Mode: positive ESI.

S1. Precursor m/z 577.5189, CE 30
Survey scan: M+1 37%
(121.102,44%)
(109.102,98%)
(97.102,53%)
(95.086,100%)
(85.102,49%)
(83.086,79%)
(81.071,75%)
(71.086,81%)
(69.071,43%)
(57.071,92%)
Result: Tentative composition C37H69O4+. Observed at 38.7 min.

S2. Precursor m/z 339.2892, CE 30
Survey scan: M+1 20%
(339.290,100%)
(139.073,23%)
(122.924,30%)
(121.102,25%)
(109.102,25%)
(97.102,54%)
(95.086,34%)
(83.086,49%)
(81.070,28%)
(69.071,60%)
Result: Assigned ions: 121.102 C9H13+, 97.102 C7H13+, 95.086 C7H11+, 83.086 C6H11+, 81.070 C6H9+, 69.071 C5H9+. Composition C21H39O3+; not identified further. May be an in-source fragment. Observed at 38.7 min.

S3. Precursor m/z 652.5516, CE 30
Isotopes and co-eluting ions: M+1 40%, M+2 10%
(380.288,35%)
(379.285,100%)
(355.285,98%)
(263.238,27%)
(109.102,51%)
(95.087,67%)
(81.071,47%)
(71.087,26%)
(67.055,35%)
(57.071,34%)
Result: Peaks explained: 379.285 C23H39O4+, 355.285 C21H39O4+, 109.102 C8H13+, 95.087 C7H11+. Tentative composition C39H74NO6+. Observed at 38.8 min.

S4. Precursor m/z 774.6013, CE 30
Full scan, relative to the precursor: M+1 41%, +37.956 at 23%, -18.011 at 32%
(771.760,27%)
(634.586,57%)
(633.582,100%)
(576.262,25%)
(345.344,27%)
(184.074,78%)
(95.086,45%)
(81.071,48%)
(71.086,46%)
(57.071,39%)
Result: Fragment formulas: 633.582 C41H77O4+, 184.074 C5H15NO4P+, 95.086 C7H11+, 81.071 C6H9+, 71.086 C5H11+, 57.071 C4H9+. Composition C43H85NO8P+; not identified further. Observed at 39.0 min.

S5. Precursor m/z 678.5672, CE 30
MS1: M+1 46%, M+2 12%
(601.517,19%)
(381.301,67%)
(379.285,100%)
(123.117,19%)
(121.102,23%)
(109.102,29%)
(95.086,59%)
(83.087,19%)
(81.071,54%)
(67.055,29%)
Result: Fragment formulas: 381.301 C23H41O4+, 379.285 C23H39O4+. Tentative composition C41H76NO6+. Observed at 39.0 min.

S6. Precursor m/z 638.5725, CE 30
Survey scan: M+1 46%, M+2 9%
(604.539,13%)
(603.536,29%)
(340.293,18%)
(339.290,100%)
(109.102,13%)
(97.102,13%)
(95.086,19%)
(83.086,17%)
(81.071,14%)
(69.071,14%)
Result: Fragment formulas: 603.536 C39H71O4+, 339.290 C21H39O3+. DG 18:1_18:1, C39H72O5, [M+NH4]+; diacylglycerol by its class-specific fragments. Observed at 39.1 min.

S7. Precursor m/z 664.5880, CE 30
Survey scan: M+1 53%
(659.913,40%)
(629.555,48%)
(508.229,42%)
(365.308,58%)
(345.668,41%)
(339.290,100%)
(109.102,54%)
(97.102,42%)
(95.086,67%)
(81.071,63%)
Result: Assigned ions: 339.290 C21H39O3+, 109.102 C8H13+, 95.086 C7H11+, 81.071 C6H9+. DG 18:1_20:2, C41H74O5, [M+NH4]+; diacylglycerol by its class-specific fragments. Observed at 39.2 min.

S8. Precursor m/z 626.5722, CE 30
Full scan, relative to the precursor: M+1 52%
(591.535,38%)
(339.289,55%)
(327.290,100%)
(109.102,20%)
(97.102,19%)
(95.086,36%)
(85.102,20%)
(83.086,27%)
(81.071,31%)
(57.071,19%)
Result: Fragment formulas: 327.290 C20H39O3+, 95.086 C7H11+, 83.086 C6H11+, 81.071 C6H9+. Fragments are those of a diacylglycerol. Mass fits DG 17:0_18:1, C38H72O5, as [M+NH4]+. Chain lengths come from the fragments; sn-positions and double-bond positions are open. Observed at 39.4 min.

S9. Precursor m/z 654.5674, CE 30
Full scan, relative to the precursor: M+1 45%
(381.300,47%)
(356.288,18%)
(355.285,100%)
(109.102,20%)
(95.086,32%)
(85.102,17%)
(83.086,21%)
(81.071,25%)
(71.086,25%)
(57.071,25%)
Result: C39H76NO6+; most likely C39H72O6 as [M+NH4]+. No structure assigned. Observed at 40.0 min.

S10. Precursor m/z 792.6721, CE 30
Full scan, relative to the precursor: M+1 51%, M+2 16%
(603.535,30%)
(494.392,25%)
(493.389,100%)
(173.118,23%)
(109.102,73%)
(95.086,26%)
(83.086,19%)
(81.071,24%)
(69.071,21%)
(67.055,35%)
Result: Peaks explained: 603.535 C39H71O4+, 493.389 C30H53O5+, 109.102 C8H13+, 95.086 C7H11+, 81.071 C6H9+, 67.055 C5H7+. Tentative composition C48H90NO7+. Observed at 40.2 min.

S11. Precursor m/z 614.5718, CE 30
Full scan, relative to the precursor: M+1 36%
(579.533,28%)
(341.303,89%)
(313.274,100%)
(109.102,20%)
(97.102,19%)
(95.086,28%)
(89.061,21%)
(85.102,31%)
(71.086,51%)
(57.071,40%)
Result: C37H76NO5+; most likely C37H72O5 as [M+NH4]+. No structure assigned. Class: Glycerolipids. Observed at 40.3 min.

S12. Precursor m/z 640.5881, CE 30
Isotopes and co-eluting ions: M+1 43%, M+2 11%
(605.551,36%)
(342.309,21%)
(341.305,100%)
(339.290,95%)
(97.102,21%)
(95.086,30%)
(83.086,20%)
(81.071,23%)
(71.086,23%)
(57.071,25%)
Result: Assigned ions: 341.305 C21H41O3+, 339.290 C21H39O3+. DG 18:0_18:1, C39H74O5, [M+NH4]+; diacylglycerol by its class-specific fragments. Double-bond positions are not determined. Observed at 40.5 min.

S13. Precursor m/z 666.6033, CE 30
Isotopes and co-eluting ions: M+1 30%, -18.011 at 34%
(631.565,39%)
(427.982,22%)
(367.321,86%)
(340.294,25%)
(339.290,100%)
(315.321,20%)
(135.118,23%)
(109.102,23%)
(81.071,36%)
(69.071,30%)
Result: Peaks explained: 367.321 C23H43O3+, 339.290 C21H39O3+, 81.071 C6H9+, 69.071 C5H9+. Level 3: DG 18:1_20:1 | C41H76O5 | [M+NH4]+. Observed at 40.5 min.

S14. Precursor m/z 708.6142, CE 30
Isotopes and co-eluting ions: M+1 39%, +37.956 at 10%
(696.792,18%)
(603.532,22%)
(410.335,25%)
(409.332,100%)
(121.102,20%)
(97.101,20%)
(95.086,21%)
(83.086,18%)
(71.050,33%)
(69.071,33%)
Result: Fragments: 409.332 C25H45O4+, 121.102 C9H13+, 97.101 C7H13+, 95.086 C7H11+, 71.050 C4H7O+, 69.071 C5H9+. C43H82NO6+; most likely C43H78O6 as [M+NH4]+. No structure assigned. Observed at 41.6 min.

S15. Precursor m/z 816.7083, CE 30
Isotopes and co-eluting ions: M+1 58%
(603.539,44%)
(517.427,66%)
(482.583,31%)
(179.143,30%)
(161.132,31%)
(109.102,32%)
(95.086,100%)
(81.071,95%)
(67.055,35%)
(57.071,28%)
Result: Lipid: TG 48:4 (C51H90O6, [M+NH4]+). Sum composition; the individual chains are not resolved. Observed at 44.5 min.

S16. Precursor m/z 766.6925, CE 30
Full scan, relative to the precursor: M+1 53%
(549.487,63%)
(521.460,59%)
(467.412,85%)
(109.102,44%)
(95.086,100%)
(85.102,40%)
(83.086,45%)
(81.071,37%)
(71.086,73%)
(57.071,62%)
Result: Fragment formulas: 467.412 C29H55O4+, 95.086 C7H11+, 71.086 C5H11+, 57.071 C4H9+. triacylglycerol; TG 44:1; C47H88O6; [M+NH4]+. Observed at 44.9 min.

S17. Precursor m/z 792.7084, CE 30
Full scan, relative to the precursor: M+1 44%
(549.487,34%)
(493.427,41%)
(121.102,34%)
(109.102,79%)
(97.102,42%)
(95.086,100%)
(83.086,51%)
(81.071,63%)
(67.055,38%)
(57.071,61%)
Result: Tentative composition C49H94NO6+. Observed at 45.1 min.

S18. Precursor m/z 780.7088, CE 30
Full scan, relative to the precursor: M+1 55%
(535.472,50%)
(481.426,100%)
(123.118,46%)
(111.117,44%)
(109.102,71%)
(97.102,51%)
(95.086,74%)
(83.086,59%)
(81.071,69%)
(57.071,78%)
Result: Assigned ions: 481.426 C30H57O4+, 95.086 C7H11+, 57.071 C4H9+. [M+NH4]+ of TG 45:1, C48H90O6 (rule-based lipid annotation). Only the total of carbons and double bonds is known. Observed at 45.2 min.

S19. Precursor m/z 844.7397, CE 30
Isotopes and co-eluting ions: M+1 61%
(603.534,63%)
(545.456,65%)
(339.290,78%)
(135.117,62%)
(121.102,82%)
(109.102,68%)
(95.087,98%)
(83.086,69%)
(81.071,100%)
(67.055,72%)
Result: Fragment formulas: 95.087 C7H11+, 81.071 C6H9+. Lipid: TG 50:4 (C53H94O6, [M+NH4]+). Observed at 45.6 min.

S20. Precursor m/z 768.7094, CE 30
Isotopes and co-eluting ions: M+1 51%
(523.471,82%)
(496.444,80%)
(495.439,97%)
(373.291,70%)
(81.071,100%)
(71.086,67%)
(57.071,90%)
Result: Lipid: TG 44:0 (C47H90O6, [M+NH4]+). Sum composition; the individual chains are not resolved. Observed at 45.9 min.

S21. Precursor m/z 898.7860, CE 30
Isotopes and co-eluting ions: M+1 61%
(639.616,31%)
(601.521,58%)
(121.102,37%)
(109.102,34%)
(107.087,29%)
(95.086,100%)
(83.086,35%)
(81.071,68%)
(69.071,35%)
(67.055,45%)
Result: Main product ions: 601.521 C39H69O4+, 95.086 C7H11+, 81.071 C6H9+. Tentative composition C57H104NO6+. Observed at 45.9 min.

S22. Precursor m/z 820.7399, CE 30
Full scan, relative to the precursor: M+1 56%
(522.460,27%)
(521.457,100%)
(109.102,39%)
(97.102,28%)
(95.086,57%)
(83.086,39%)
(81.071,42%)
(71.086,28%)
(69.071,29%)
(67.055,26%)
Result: Fragment formulas: 521.457 C33H61O4+, 109.102 C8H13+, 95.086 C7H11+, 83.086 C6H11+, 81.071 C6H9+, 69.071 C5H9+. triacylglycerol; TG 48:2; C51H94O6; [M+NH4]+. Only the total of carbons and double bonds is known. Observed at 46.1 min.

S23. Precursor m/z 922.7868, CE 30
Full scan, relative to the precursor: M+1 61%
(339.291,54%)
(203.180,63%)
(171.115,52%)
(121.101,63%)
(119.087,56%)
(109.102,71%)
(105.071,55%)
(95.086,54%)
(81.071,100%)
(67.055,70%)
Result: Fragments: 109.102 C8H13+, 81.071 C6H9+, 67.055 C5H7+. Tentative composition C59H104NO6+. Observed at 46.2 min.

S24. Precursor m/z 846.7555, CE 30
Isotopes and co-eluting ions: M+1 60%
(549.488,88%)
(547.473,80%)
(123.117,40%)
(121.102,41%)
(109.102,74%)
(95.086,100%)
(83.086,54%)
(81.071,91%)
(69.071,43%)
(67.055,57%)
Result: Main product ions: 549.488 C35H65O4+, 95.086 C7H11+, 81.071 C6H9+. Lipid: TG 50:3 (C53H96O6, [M+NH4]+). Observed at 46.2 min.

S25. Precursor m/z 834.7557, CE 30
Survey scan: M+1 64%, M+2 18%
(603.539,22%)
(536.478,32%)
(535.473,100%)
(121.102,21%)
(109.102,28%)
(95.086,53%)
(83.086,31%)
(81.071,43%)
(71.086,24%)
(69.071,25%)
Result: triacylglycerol; TG 49:2; C52H96O6; [M+NH4]+. Observed at 46.5 min.

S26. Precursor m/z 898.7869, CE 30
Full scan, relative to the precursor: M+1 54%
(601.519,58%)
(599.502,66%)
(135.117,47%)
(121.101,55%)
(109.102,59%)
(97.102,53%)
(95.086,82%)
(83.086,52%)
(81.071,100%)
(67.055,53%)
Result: Level 3: TG 54:5 | C57H100O6 | [M+NH4]+. Observed at 46.6 min.

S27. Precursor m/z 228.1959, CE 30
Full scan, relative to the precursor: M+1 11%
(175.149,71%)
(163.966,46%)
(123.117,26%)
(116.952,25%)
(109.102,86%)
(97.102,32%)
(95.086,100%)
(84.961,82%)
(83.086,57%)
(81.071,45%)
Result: Composition C13H26NO2+; not identified further. Observed at 46.6 min.

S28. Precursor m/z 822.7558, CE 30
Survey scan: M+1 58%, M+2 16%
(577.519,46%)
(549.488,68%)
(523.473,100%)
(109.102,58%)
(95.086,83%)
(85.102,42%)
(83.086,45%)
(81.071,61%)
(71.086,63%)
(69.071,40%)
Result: Fragments: 549.488 C35H65O4+, 523.473 C33H63O4+, 95.086 C7H11+. triacylglycerol; TG 48:1; C51H96O6; [M+NH4]+. Sum composition; the individual chains are not resolved. Observed at 47.0 min.

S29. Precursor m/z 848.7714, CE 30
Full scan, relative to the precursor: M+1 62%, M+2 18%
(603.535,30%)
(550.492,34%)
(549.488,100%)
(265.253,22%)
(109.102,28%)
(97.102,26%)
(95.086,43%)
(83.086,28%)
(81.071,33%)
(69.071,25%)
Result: triacylglycerol; TG 50:2; C53H98O6; [M+NH4]+. Observed at 47.0 min.

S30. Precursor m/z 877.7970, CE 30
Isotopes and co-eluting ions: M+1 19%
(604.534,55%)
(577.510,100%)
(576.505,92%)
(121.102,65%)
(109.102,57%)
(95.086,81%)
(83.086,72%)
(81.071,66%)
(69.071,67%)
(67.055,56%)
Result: Composition C54H105N2O6+; not identified further. This ion alone may not settle the call. Observed at 47.0 min.

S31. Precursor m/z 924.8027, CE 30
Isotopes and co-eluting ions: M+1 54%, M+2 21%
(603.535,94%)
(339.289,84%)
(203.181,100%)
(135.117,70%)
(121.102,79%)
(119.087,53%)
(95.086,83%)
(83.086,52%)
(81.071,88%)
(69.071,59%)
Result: C59H106NO6+; most likely C59H102O6 as [M+NH4]+. No structure assigned. Observed at 47.0 min.

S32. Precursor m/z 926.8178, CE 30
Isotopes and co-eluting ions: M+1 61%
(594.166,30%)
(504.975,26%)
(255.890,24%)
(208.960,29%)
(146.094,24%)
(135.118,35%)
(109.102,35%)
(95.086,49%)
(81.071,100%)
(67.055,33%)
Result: Assigned ions: 135.118 C10H15+, 109.102 C8H13+, 95.086 C7H11+, 81.071 C6H9+. Tentative composition C59H108NO6+. Observed at 47.3 min.

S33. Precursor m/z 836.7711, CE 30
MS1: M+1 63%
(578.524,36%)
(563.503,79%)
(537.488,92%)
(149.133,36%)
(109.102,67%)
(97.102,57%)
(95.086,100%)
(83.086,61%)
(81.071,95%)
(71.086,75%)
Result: Fragments: 537.488 C34H65O4+, 109.102 C8H13+, 95.086 C7H11+, 83.086 C6H11+, 81.071 C6H9+, 71.086 C5H11+. Composition C52H102NO6+; not identified further. Class: Glycerolipids. Observed at 47.4 min.

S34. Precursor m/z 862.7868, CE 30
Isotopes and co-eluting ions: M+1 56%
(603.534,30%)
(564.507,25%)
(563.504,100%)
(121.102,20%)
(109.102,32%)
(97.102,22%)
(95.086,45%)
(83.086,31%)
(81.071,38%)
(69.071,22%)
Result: Level 3: TG 51:2 | C54H100O6 | [M+NH4]+. Sum composition; the individual chains are not resolved. Observed at 47.4 min.

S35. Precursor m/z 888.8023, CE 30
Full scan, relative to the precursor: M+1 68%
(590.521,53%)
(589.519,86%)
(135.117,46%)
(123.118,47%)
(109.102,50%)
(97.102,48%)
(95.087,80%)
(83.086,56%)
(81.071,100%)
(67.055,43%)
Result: Peaks explained: 589.519 C38H69O4+, 109.102 C8H13+, 97.102 C7H13+, 95.087 C7H11+, 83.086 C6H11+, 81.071 C6H9+. [M+NH4]+ of TG 53:3, C56H102O6 (rule-based lipid annotation). Only the total of carbons and double bonds is known. Observed at 47.6 min.

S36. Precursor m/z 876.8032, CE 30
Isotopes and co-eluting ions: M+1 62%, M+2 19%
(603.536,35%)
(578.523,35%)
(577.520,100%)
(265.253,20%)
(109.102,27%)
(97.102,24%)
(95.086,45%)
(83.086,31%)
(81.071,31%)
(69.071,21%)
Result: [M+NH4]+ of TG 52:2, C55H102O6 (rule-based lipid annotation). Only the total of carbons and double bonds is known. Observed at 47.9 min.

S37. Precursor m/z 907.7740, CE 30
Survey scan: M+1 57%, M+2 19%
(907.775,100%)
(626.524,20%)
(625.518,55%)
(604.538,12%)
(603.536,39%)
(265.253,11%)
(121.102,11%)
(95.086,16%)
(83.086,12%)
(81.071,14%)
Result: Level 3: C57H104O6 | [M+Na]+ | TG 54:3 or isomer. Sum composition; the individual chains are not resolved. Observed at 47.9 min.

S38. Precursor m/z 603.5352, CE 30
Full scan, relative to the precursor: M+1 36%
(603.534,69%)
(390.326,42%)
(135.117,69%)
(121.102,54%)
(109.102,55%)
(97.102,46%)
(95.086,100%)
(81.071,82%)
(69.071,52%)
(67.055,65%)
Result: Fragment formulas: 95.086 C7H11+, 81.071 C6H9+. C39H71O4+; most likely C39H72O5 as [M+H-H2O]+. No structure assigned. Observed at 47.9 min.

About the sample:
Species named by the depositors: Reticulitermes speratus
Instrument: Q Exactive
Sample: tissue: Soldier midgut content; organism: Reticulitermes speratus; isolate: SMC_MT548
